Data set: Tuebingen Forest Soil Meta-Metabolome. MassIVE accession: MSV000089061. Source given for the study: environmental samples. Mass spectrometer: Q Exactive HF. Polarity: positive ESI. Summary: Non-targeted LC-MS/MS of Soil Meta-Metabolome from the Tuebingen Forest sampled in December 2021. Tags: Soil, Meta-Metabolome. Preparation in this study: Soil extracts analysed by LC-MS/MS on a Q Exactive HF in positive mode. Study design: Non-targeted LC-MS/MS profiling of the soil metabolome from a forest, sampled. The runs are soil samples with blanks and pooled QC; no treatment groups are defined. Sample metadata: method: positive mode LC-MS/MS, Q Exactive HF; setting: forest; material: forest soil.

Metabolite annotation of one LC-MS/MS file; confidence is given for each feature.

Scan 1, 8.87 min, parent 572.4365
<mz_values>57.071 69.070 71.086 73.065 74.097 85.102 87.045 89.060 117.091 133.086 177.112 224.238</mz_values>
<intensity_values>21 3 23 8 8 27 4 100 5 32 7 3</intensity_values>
<assignment>"C4H9+" "" "C5H11+" "C4H9O+" "" "C6H13+" "C4H7O2+" "C4H9O2+" "C6H13O2+" "C6H13O3+" "C8H17O4+" ""</assignment>
The ion is C28H62NO10+. Likely class: Organooxygen compounds. Confidence 1.00.

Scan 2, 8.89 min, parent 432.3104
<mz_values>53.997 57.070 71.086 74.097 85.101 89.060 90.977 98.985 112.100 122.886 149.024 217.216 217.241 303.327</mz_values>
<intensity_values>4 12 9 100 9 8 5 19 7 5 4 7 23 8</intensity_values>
<assignment>"C2NO+" "C4H9+" "C5H11+" "C4H12N+" "C6H13+" "" "" "" "" "" "C8H5O3+" "C13H29O2+" "" ""</assignment>
The ion is C26H42NO4+. Confidence 0.97.

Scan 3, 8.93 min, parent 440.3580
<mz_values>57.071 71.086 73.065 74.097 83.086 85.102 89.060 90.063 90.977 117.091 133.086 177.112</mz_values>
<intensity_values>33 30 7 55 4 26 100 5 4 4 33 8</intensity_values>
<assignment>"C4H9+" "C5H11+" "C4H9O+" "" "C6H11+" "C6H13+" "C4H9O2+" "" "" "" "C6H13O3+" "C8H17O4+"</assignment>
The ion is C22H50NO7+. Confidence 1.00.

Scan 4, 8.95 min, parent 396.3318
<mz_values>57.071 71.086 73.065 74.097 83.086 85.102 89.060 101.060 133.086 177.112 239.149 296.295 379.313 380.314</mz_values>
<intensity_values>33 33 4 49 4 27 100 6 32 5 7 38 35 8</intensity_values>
<assignment>"C4H9+" "C5H11+" "C4H9O+" "" "" "C6H13+" "C4H9O2+" "C5H9O2+" "C6H13O3+" "C8H17O4+" "C10H23O6+ (C10H23N lost)" "" "" ""</assignment>
The ion is C20H46NO6+. Likely class: Organooxygen compounds. Confidence 0.95.

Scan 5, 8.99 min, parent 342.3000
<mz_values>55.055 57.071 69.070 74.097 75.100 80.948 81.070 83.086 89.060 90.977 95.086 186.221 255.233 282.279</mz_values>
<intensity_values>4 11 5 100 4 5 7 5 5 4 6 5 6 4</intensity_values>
<assignment>"" "C4H9+" "C5H9+" "C4H12N+" "" "" "C6H9+" "C6H11+" "" "" "C7H11+" "C12H28N+ (C8H12O3 lost)" "C16H31O2+ (C4H9NO lost)" ""</assignment>
The ion is C20H40NO3+. Confidence 1.00.
